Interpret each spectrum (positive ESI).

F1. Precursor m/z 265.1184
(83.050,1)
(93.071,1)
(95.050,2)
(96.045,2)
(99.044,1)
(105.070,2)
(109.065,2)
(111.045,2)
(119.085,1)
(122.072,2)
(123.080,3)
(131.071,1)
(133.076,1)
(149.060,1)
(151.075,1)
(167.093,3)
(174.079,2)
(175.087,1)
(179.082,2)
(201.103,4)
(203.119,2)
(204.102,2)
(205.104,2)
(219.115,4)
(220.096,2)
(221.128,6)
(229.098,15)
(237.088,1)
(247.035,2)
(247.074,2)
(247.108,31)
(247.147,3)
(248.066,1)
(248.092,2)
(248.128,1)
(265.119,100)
The ion is C13H17N2O4+. It comes off at 1.9 min.
Peaks: m/z 83.050 C5H7O+; m/z 95.050 C6H7O+; m/z 96.045 C5H6NO+; m/z 105.070 C8H9+; m/z 109.065 C7H9O+; m/z 111.045 C6H7O2+; m/z 133.076 C8H9N2+; m/z 179.082 C9H11N2O2+ (C4H6O2 lost); m/z 201.103 C12H13N2O+ (CH2O2 + H2O lost); m/z 203.119 C12H15N2O+ (CH2O3 lost); m/z 204.102 C12H14NO2+ (CH3NO2 lost); m/z 221.128 C12H17N2O2+ (CO2 lost); m/z 229.098 C13H13N2O2+ (2 H2O lost); m/z 247.108 C13H15N2O3+ (H2O lost); m/z 248.092 C13H14NO4+ (NH3 lost); m/z 265.119 C13H17N2O4+ (precursor)

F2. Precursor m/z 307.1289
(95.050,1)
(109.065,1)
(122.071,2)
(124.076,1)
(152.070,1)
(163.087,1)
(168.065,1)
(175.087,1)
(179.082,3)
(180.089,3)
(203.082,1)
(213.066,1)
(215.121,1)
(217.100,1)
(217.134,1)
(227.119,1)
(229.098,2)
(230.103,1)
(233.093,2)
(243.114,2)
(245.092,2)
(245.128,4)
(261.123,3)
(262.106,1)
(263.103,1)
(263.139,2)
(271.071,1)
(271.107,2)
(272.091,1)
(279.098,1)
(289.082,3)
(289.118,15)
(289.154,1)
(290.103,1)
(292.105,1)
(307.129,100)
The ion is C15H19N2O5+. It comes off at 2.0 min.
Peaks: m/z 95.050 C6H7O+; m/z 109.065 C7H9O+; m/z 152.070 C8H10NO2+; m/z 163.087 C9H11N2O+; m/z 168.065 C8H10NO3+; m/z 175.087 C10H11N2O+; m/z 179.082 C9H11N2O2+; m/z 180.089 C9H12N2O2+•; m/z 203.082 C11H11N2O2+; m/z 213.066 C12H9N2O2+ (C3H10O3 lost); m/z 229.098 C13H13N2O2+ (C2H6O3 lost); m/z 245.092 C13H13N2O3+ (C2H6O2 lost); m/z 245.128 C14H17N2O2+ (CH2O3 lost); m/z 261.123 C14H17N2O3+ (CH2O2 lost); m/z 263.103 C13H15N2O4+ (C2H4O lost); m/z 263.139 C14H19N2O3+ (CO2 lost); m/z 271.107 C15H15N2O3+ (2 H2O lost); m/z 279.098 C13H15N2O5+ (C2H4 lost); m/z 289.118 C15H17N2O4+ (H2O lost); m/z 290.103 C15H16NO5+ (NH3 lost); m/z 307.129 C15H19N2O5+ (precursor)

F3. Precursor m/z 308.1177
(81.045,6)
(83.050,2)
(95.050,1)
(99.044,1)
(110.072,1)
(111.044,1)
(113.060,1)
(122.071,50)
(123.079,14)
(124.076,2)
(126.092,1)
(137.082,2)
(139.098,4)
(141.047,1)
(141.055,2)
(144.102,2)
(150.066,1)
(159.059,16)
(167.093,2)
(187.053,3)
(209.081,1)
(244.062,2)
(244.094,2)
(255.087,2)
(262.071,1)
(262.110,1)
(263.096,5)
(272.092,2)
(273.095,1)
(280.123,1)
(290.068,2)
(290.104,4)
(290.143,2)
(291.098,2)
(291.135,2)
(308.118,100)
The ion is C13H18N5O2S+. It comes off at 2.0 min.
Peaks: m/z 81.045 C4H5N2+; m/z 122.071 C6H8N3+; m/z 139.098 C6H11N4+; m/z 159.059 C6H11N2OS+; m/z 167.093 C7H11N4O+; m/z 187.053 C7H11N2O2S+; m/z 263.096 C12H15N4OS+ (CH3NO lost); m/z 308.118 C13H18N5O2S+ (precursor)

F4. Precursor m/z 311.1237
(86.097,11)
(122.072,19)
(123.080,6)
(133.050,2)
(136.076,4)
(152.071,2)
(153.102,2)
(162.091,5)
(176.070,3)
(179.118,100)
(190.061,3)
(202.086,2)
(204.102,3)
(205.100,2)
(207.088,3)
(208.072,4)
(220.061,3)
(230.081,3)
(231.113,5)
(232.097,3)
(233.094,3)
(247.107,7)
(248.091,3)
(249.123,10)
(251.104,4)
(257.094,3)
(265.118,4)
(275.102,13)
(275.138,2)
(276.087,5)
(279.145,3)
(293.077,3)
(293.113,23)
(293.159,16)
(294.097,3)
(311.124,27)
Likely formula C14H18N2O6 ([M+H]+, ion C14H19N2O6+). It comes off at 2.0 min.
Peaks: m/z 86.097 C5H12N+; m/z 162.091 C10H12NO+; m/z 179.118 C10H15N2O+; m/z 231.113 C13H15N2O2+ (CH4O4 lost); m/z 247.107 C13H15N2O3+ (CH2O2 + H2O lost); m/z 249.123 C13H17N2O3+ (CH2O3 lost); m/z 251.104 C12H15N2O4+ (C2H4O2 lost); m/z 265.118 C13H17N2O4+ (CH2O2 lost); m/z 275.102 C14H15N2O4+ (2 H2O lost); m/z 276.087 C14H14NO5+ (H2O + NH3 lost); m/z 293.113 C14H17N2O5+ (H2O lost); m/z 311.124 C14H19N2O6+ (precursor)

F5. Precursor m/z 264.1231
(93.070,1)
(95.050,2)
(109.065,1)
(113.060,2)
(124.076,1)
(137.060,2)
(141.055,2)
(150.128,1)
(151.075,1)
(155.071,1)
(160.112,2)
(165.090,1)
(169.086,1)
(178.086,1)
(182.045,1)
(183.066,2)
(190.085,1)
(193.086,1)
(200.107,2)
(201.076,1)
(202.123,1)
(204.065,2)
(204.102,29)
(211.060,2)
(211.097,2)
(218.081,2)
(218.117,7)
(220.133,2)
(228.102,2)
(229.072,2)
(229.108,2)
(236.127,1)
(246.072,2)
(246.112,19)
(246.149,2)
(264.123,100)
The ion is C14H18NO4+. It comes off at 2.0 min.
Peaks: m/z 93.070 C7H9+; m/z 95.050 C6H7O+; m/z 109.065 C7H9O+; m/z 113.060 C6H9O2+; m/z 137.060 C8H9O2+; m/z 141.055 C7H9O3+; m/z 150.128 C10H16N+; m/z 155.071 C8H11O3+; m/z 160.112 C11H14N+; m/z 165.090 C10H13O2+ (C4H5NO2 lost); m/z 169.086 C9H13O3+ (C5H5NO lost); m/z 178.086 C10H12NO2+ (C4H6O2 lost); m/z 183.066 C9H11O4+ (C5H7N lost); m/z 193.086 C11H13O3+ (C3H5NO lost); m/z 200.107 C13H14NO+ (CH2O2 + H2O lost); m/z 202.123 C13H16NO+ (CH2O3 lost); m/z 204.065 C11H10NO3+ (C3H8O lost); m/z 204.102 C12H14NO2+ (C2H4O2 lost); m/z 211.097 C11H15O4+ (C3H3N lost); m/z 218.081 C12H12NO3+ (C2H6O lost); m/z 218.117 C13H16NO2+ (CH2O2 lost); m/z 220.133 C13H18NO2+ (CO2 lost); m/z 228.102 C14H14NO2+ (2 H2O lost); m/z 246.112 C14H16NO3+ (H2O lost); m/z 264.123 C14H18NO4+ (precursor)

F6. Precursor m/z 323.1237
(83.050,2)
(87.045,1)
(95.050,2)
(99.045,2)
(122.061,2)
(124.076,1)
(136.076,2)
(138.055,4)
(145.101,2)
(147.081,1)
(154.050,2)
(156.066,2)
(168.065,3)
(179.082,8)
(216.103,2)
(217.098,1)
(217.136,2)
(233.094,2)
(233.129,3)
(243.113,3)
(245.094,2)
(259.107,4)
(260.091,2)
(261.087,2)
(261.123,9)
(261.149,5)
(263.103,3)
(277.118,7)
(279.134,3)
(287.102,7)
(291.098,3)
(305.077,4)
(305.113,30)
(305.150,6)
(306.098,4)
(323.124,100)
The ion is C15H19N2O6+. It comes off at 2.0 min.
Peaks: m/z 83.050 C5H7O+; m/z 87.045 C4H7O2+; m/z 95.050 C6H7O+; m/z 99.045 C5H7O2+; m/z 122.061 C7H8NO+; m/z 124.076 C7H10NO+; m/z 136.076 C8H10NO+; m/z 138.055 C7H8NO2+; m/z 147.081 C10H11O+; m/z 154.050 C7H8NO3+; m/z 156.066 C7H10NO3+; m/z 168.065 C8H10NO3+; m/z 179.082 C9H11N2O2+; m/z 233.129 C13H17N2O2+ (C2H2O4 lost); m/z 243.113 C14H15N2O2+ (CH4O4 lost); m/z 260.091 C14H14NO4+ (CH5NO2 lost); m/z 261.087 C13H13N2O4+ (C2H6O2 lost); m/z 261.123 C14H17N2O3+ (CH2O3 lost); m/z 263.103 C13H15N2O4+ (C2H4O2 lost); m/z 277.118 C14H17N2O4+ (CH2O2 lost); m/z 279.134 C14H19N2O4+ (CO2 lost); m/z 287.102 C15H15N2O4+ (2 H2O lost); m/z 291.098 C14H15N2O5+ (CH4O lost); m/z 305.113 C15H17N2O5+ (H2O lost); m/z 306.098 C15H16NO6+ (NH3 lost); m/z 323.124 C15H19N2O6+ (precursor)

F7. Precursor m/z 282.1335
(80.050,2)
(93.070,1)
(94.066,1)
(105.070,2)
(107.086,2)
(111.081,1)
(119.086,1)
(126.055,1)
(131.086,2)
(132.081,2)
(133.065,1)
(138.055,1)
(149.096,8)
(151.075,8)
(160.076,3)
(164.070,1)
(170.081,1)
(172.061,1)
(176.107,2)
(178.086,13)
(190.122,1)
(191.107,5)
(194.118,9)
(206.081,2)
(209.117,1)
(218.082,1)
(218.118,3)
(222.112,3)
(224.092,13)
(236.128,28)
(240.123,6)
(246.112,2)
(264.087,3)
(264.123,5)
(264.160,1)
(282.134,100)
Likely formula C14H19NO5 ([M+H]+, ion C14H20NO5+). Likely class: Carboxylic acids and derivatives. It comes off at 2.0 min.
Chance of each structure for C14H19NO5 [M+H]+: CC(=O)C=CC=C(C)C1CNC(C(=O)O)C1CC(=O)O (in silico), p=22%; something else, p=78%
Peaks: m/z 80.050 C5H6N+; m/z 93.070 C7H9+; m/z 94.066 C6H8N+; m/z 105.070 C8H9+; m/z 107.086 C8H11+; m/z 111.081 C7H11O+; m/z 126.055 C6H8NO2+; m/z 131.086 C10H11+; m/z 132.081 C9H10N+; m/z 151.075 C9H11O2+; m/z 160.076 C10H10NO+; m/z 164.070 C9H10NO2+; m/z 172.061 C7H10NO4+; m/z 176.107 C11H14NO+; m/z 178.086 C10H12NO2+; m/z 190.122 C12H16NO+ (C2H4O4 lost); m/z 191.107 C12H15O2+ (C2H5NO3 lost); m/z 194.118 C11H16NO2+ (C3H4O3 lost); m/z 206.081 C11H12NO3+ (C3H8O2 lost); m/z 209.117 C12H17O3+ (C2H3NO2 lost); m/z 218.082 C12H12NO3+ (C2H8O2 lost); m/z 218.118 C13H16NO2+ (CH2O2 + H2O lost); m/z 222.112 C12H16NO3+ (C2H4O2 lost); m/z 224.092 C11H14NO4+ (C3H6O lost); m/z 236.128 C13H18NO3+ (CH2O2 lost); m/z 240.123 C12H18NO4+ (C2H2O lost); m/z 246.112 C14H16NO3+ (2 H2O lost); m/z 264.123 C14H18NO4+ (H2O lost); m/z 282.134 C14H20NO5+ (precursor)

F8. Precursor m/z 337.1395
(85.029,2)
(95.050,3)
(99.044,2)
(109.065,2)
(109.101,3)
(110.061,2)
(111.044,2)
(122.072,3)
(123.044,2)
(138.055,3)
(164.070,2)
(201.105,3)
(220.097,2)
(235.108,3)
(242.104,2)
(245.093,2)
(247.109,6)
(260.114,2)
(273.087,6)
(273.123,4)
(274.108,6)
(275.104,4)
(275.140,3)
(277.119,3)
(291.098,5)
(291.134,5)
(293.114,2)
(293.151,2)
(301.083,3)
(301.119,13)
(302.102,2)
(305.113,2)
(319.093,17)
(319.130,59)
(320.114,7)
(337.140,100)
Ion formula probably C16H21N2O6+. It comes off at 2.0 min.
Peaks: m/z 95.050 C6H7O+; m/z 109.101 C8H13+; m/z 110.061 C6H8NO+; m/z 138.055 C7H8NO2+; m/z 235.108 C12H15N2O3+; m/z 247.109 C13H15N2O3+ (C3H6O3 lost); m/z 260.114 C11H18NO6+ (C5H3N lost); m/z 273.087 C14H13N2O4+ (C2H8O2 lost); m/z 273.123 C15H17N2O3+ (CH2O2 + H2O lost); m/z 274.108 C15H16NO4+ (CH5NO2 lost); m/z 275.104 C14H15N2O4+ (C2H6O2 lost); m/z 277.119 C14H17N2O4+ (C2H4O2 lost); m/z 291.098 C14H15N2O5+ (C2H6O lost); m/z 291.134 C15H19N2O4+ (CH2O2 lost); m/z 301.119 C16H17N2O4+ (2 H2O lost); m/z 319.130 C16H19N2O5+ (H2O lost); m/z 337.140 C16H21N2O6+ (precursor)

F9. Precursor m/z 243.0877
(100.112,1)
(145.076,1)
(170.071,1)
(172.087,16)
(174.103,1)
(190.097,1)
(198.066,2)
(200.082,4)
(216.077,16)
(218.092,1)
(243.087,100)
lumichrome, C12H10N4O2, [M+H]+, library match (level 2). SMILES [nH]1c(=O)[nH]c(=O)c2nc3cc(C)c(C)cc3nc12. It comes off at 2.0 min.
Peaks: m/z 172.087 C10H10N3+ (C2HNO2 lost); m/z 198.066 C11H8N3O+ (CH3NO lost); m/z 200.082 C11H10N3O+ (HNCO lost); m/z 216.077 C11H10N3O2+ (HCN lost); m/z 243.087 C12H11N4O2+ (precursor)

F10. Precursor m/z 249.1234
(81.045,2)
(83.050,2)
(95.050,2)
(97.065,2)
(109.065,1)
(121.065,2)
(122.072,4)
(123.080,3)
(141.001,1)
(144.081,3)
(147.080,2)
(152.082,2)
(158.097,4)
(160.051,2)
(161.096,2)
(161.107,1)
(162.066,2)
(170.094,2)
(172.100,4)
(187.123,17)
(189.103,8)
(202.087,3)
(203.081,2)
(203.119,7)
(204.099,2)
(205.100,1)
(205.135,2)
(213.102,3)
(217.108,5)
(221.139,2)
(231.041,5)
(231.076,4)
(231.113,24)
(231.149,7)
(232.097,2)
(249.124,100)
The ion is C13H17N2O3+. It comes off at 2.0 min.
Peaks: m/z 81.045 C4H5N2+; m/z 83.050 C5H7O+; m/z 95.050 C6H7O+; m/z 97.065 C6H9O+; m/z 109.065 C7H9O+; m/z 121.065 C8H9O+; m/z 144.081 C10H10N+; m/z 147.080 C10H11O+; m/z 158.097 C11H12N+ (C2H5NO3 lost); m/z 161.096 C11H13O+ (C2H4N2O2 lost); m/z 161.107 C10H13N2+ (C3H4O3 lost); m/z 172.100 C11H12N2+•; m/z 187.123 C12H15N2+ (CH2O3 lost); m/z 189.103 C11H13N2O+ (C2H4O2 lost); m/z 202.087 C12H12NO2+ (CH5NO lost); m/z 203.081 C11H11N2O2+ (C2H6O lost); m/z 203.119 C12H15N2O+ (CH2O2 lost); m/z 213.102 C13H13N2O+ (2 H2O lost); m/z 231.113 C13H15N2O2+ (H2O lost); m/z 232.097 C13H14NO3+ (NH3 lost); m/z 249.124 C13H17N2O3+ (precursor)

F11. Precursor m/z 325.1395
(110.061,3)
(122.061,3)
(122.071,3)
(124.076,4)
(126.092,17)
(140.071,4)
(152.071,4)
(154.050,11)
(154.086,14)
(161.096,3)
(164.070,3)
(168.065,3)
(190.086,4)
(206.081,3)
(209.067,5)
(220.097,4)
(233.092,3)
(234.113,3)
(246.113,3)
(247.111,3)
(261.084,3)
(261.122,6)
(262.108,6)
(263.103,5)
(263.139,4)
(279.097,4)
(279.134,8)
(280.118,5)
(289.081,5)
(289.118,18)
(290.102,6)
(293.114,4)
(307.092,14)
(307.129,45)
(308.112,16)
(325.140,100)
The ion is C15H21N2O6+. It comes off at 2.0 min.
Peaks: m/z 110.061 C6H8NO+; m/z 122.061 C7H8NO+; m/z 124.076 C7H10NO+; m/z 126.092 C7H12NO+; m/z 140.071 C7H10NO2+; m/z 152.071 C8H10NO2+; m/z 154.050 C7H8NO3+; m/z 154.086 C8H12NO2+; m/z 161.096 C11H13O+; m/z 164.070 C9H10NO2+; m/z 168.065 C8H10NO3+; m/z 190.086 C11H12NO2+; m/z 206.081 C11H12NO3+; m/z 220.097 C12H14NO3+; m/z 233.092 C12H13N2O3+ (C3H8O3 lost); m/z 234.113 C13H16NO3+ (C2H5NO3 lost); m/z 246.113 C14H16NO3+ (CH5NO3 lost); m/z 262.108 C14H16NO4+ (CH5NO2 lost); m/z 263.103 C13H15N2O4+ (C2H6O2 lost); m/z 263.139 C14H19N2O3+ (CH2O3 lost); m/z 279.097 C13H15N2O5+ (C2H6O lost); m/z 279.134 C14H19N2O4+ (CH2O2 lost); m/z 280.118 C14H18NO5+ (CH3NO lost); m/z 289.118 C15H17N2O4+ (2 H2O lost); m/z 290.102 C15H16NO5+ (H2O + NH3 lost); m/z 293.114 C14H17N2O5+ (CH4O lost); m/z 307.129 C15H19N2O5+ (H2O lost); m/z 325.140 C15H21N2O6+ (precursor)

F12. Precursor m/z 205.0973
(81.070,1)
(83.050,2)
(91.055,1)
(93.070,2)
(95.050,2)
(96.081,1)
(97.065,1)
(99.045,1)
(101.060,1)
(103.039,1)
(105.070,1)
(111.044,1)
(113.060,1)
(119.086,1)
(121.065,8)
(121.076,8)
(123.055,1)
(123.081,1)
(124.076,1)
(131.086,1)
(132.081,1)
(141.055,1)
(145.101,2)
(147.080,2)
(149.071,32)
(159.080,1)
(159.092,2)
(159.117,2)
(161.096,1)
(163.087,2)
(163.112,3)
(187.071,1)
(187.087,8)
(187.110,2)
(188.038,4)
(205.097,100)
The ion is C11H13N2O2+. It comes off at 2.0 min.
Peaks: m/z 83.050 C5H7O+; m/z 93.070 C7H9+; m/z 95.050 C6H7O+; m/z 121.065 C8H9O+ (C3H4N2O lost); m/z 121.076 C7H9N2+ (C4H4O2 lost); m/z 147.080 C10H11O+ (CH2N2O lost); m/z 149.071 C8H9N2O+ (C3H4O lost); m/z 159.092 C10H11N2+ (CH2O2 lost); m/z 163.087 C9H11N2O+ (C2H2O lost); m/z 187.087 C11H11N2O+ (H2O lost); m/z 205.097 C11H13N2O2+ (precursor)

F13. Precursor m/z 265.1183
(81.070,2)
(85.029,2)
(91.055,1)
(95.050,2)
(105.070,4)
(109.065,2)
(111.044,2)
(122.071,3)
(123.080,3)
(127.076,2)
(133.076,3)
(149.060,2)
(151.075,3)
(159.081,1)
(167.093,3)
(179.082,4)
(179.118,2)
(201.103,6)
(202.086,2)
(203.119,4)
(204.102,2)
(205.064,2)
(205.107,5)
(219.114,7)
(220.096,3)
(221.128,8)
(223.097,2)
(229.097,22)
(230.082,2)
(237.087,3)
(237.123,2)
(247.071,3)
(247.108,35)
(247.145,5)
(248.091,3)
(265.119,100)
The ion is C13H17N2O4+. It comes off at 2.0 min.
Peaks: m/z 81.070 C6H9+; m/z 85.029 C4H5O2+; m/z 91.055 C7H7+; m/z 95.050 C6H7O+; m/z 105.070 C8H9+; m/z 109.065 C7H9O+; m/z 111.044 C6H7O2+; m/z 127.076 C7H11O2+; m/z 133.076 C8H9N2+; m/z 149.060 C9H9O2+; m/z 151.075 C9H11O2+; m/z 159.081 C11H11O+; m/z 179.082 C9H11N2O2+ (C4H6O2 lost); m/z 179.118 C10H15N2O+ (C3H2O3 lost); m/z 201.103 C12H13N2O+ (CH2O2 + H2O lost); m/z 202.086 C12H12NO2+ (CH5NO2 lost); m/z 203.119 C12H15N2O+ (CH2O3 lost); m/z 204.102 C12H14NO2+ (CH3NO2 lost); m/z 220.096 C12H14NO3+ (CH3NO lost); m/z 221.128 C12H17N2O2+ (CO2 lost); m/z 223.097 C12H15O4+ (CH2N2 lost); m/z 229.097 C13H13N2O2+ (2 H2O lost); m/z 230.082 C13H12NO3+ (H2O + NH3 lost); m/z 237.087 C11H13N2O4+ (C2H4 lost); m/z 237.123 C12H17N2O3+ (CO lost); m/z 247.108 C13H15N2O3+ (H2O lost); m/z 248.091 C13H14NO4+ (NH3 lost); m/z 265.119 C13H17N2O4+ (precursor)

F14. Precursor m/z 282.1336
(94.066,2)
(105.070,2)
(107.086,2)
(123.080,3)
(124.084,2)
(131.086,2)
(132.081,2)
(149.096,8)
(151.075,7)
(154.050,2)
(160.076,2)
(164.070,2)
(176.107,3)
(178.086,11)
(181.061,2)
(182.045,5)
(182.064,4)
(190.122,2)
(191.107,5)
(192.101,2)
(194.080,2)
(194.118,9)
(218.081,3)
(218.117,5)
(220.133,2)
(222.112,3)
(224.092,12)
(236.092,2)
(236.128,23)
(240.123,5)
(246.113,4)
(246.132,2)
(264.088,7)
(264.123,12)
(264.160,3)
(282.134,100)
Likely formula C14H19NO5 ([M+H]+, ion C14H20NO5+). It comes off at 2.1 min.
Chance of each structure for C14H19NO5 [M+H]+: CC(=O)C=CC=C(C)C1CNC(C(=O)O)C1CC(=O)O (in silico), p=22%; something else, p=78%
Peaks: m/z 94.066 C6H8N+; m/z 105.070 C8H9+; m/z 107.086 C8H11+; m/z 131.086 C10H11+; m/z 132.081 C9H10N+; m/z 151.075 C9H11O2+; m/z 154.050 C7H8NO3+; m/z 160.076 C10H10NO+; m/z 164.070 C9H10NO2+; m/z 176.107 C11H14NO+; m/z 178.086 C10H12NO2+; m/z 182.045 C8H8NO4+; m/z 190.122 C12H16NO+ (C2H4O4 lost); m/z 191.107 C12H15O2+ (C2H5NO3 lost); m/z 192.101 C11H14NO2+ (C3H6O3 lost); m/z 194.118 C11H16NO2+ (C3H4O3 lost); m/z 218.081 C12H12NO3+ (C2H8O2 lost); m/z 218.117 C13H16NO2+ (CH2O2 + H2O lost); m/z 220.133 C13H18NO2+ (CH2O3 lost); m/z 222.112 C12H16NO3+ (C2H4O2 lost); m/z 224.092 C11H14NO4+ (C3H6O lost); m/z 236.092 C12H14NO4+ (C2H6O lost); m/z 236.128 C13H18NO3+ (CH2O2 lost); m/z 240.123 C12H18NO4+ (C2H2O lost); m/z 246.113 C14H16NO3+ (2 H2O lost); m/z 264.123 C14H18NO4+ (H2O lost); m/z 282.134 C14H20NO5+ (precursor)

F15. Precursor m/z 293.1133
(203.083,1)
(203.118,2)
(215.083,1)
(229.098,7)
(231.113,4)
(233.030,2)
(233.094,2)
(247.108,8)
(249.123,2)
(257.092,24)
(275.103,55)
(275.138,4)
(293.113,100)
The ion is C14H17N2O5+. It comes off at 2.1 min.
Peaks: m/z 229.098 C13H13N2O2+ (CH2O2 + H2O lost); m/z 231.113 C13H15N2O2+ (CH2O3 lost); m/z 247.108 C13H15N2O3+ (CH2O2 lost); m/z 257.092 C14H13N2O3+ (2 H2O lost); m/z 275.103 C14H15N2O4+ (H2O lost); m/z 293.113 C14H17N2O5+ (precursor)

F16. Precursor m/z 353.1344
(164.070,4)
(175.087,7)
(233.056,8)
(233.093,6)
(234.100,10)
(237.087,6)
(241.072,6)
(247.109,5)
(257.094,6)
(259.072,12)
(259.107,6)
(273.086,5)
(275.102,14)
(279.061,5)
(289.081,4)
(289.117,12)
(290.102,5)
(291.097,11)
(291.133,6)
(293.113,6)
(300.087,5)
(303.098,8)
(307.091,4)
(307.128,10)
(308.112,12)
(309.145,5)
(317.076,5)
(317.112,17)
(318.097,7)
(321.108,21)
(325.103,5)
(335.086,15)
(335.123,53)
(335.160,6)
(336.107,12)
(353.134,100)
The ion is C16H21N2O7+. It comes off at 2.1 min.
Peaks: m/z 164.070 C9H10NO2+; m/z 175.087 C10H11N2O+; m/z 233.056 C11H9N2O4+; m/z 233.093 C12H13N2O3+; m/z 234.100 C12H14N2O3+•; m/z 237.087 C11H13N2O4+; m/z 259.072 C13H11N2O4+ (C3H10O3 lost); m/z 259.107 C14H15N2O3+ (C2H6O4 lost); m/z 273.086 C14H13N2O4+ (C2H8O3 lost); m/z 275.102 C14H15N2O4+ (C2H6O3 lost); m/z 279.061 C12H11N2O6+ (C4H10O lost); m/z 290.102 C15H16NO5+ (CH5NO2 lost); m/z 291.097 C14H15N2O5+ (C2H6O2 lost); m/z 291.133 C15H19N2O4+ (CH2O3 lost); m/z 293.113 C14H17N2O5+ (C2H4O2 lost); m/z 300.087 C16H14NO5+ (2 H2O + NH3 lost); m/z 303.098 C15H15N2O5+ (CH6O2 lost); m/z 307.128 C15H19N2O5+ (CH2O2 lost); m/z 308.112 C15H18NO6+ (CH3NO lost); m/z 309.145 C15H21N2O5+ (CO2 lost); m/z 318.097 C16H16NO6+ (H2O + NH3 lost); m/z 321.108 C15H17N2O6+ (CH4O lost); m/z 325.103 C14H17N2O7+ (C2H4 lost); m/z 335.123 C16H19N2O6+ (H2O lost); m/z 336.107 C16H18NO7+ (NH3 lost); m/z 353.134 C16H21N2O7+ (precursor)

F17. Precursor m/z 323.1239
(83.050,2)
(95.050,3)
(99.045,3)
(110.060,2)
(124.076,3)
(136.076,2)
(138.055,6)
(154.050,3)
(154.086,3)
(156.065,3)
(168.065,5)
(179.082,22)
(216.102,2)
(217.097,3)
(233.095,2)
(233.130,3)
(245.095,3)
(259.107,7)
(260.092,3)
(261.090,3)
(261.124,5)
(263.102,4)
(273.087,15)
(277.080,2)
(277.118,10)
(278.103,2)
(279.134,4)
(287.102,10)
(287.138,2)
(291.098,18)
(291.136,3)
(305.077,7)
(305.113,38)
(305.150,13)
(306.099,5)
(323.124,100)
The ion is C15H19N2O6+. It comes off at 2.1 min.
Peaks: m/z 83.050 C5H7O+; m/z 95.050 C6H7O+; m/z 99.045 C5H7O2+; m/z 110.060 C6H8NO+; m/z 124.076 C7H10NO+; m/z 136.076 C8H10NO+; m/z 138.055 C7H8NO2+; m/z 154.050 C7H8NO3+; m/z 154.086 C8H12NO2+; m/z 156.065 C7H10NO3+; m/z 168.065 C8H10NO3+; m/z 179.082 C9H11N2O2+; m/z 216.102 C13H14NO2+; m/z 217.097 C12H13N2O2+; m/z 260.092 C14H14NO4+ (CH5NO2 lost); m/z 261.124 C14H17N2O3+ (CH2O3 lost); m/z 263.102 C13H15N2O4+ (C2H4O2 lost); m/z 273.087 C14H13N2O4+ (CH6O2 lost); m/z 277.118 C14H17N2O4+ (CH2O2 lost); m/z 278.103 C14H16NO5+ (CH3NO lost); m/z 279.134 C14H19N2O4+ (CO2 lost); m/z 291.098 C14H15N2O5+ (CH4O lost); m/z 305.113 C15H17N2O5+ (H2O lost); m/z 323.124 C15H19N2O6+ (precursor)

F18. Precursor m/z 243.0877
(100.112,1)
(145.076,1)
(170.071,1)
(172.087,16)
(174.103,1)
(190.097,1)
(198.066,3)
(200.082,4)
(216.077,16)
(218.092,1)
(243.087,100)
[M+H]+, C12H10N4O2, Cc1cc2nc3[nH]c(=O)[nH]c(=O)c3nc2cc1C, lumichrome [level 2]. Class: Pteridines and derivatives. It comes off at 2.1 min.
Peaks: m/z 172.087 C10H10N3+ (C2HNO2 lost); m/z 198.066 C11H8N3O+ (CH3NO lost); m/z 200.082 C11H10N3O+ (HNCO lost); m/z 216.077 C11H10N3O2+ (HCN lost); m/z 243.087 C12H11N4O2+ (precursor)

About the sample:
Source given for the study: Bacillariophyta
Instrument: Q Exactive
Preparation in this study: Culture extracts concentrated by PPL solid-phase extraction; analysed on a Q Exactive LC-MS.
Sample metadata: extract: PPL solid-phase extraction
Dataset: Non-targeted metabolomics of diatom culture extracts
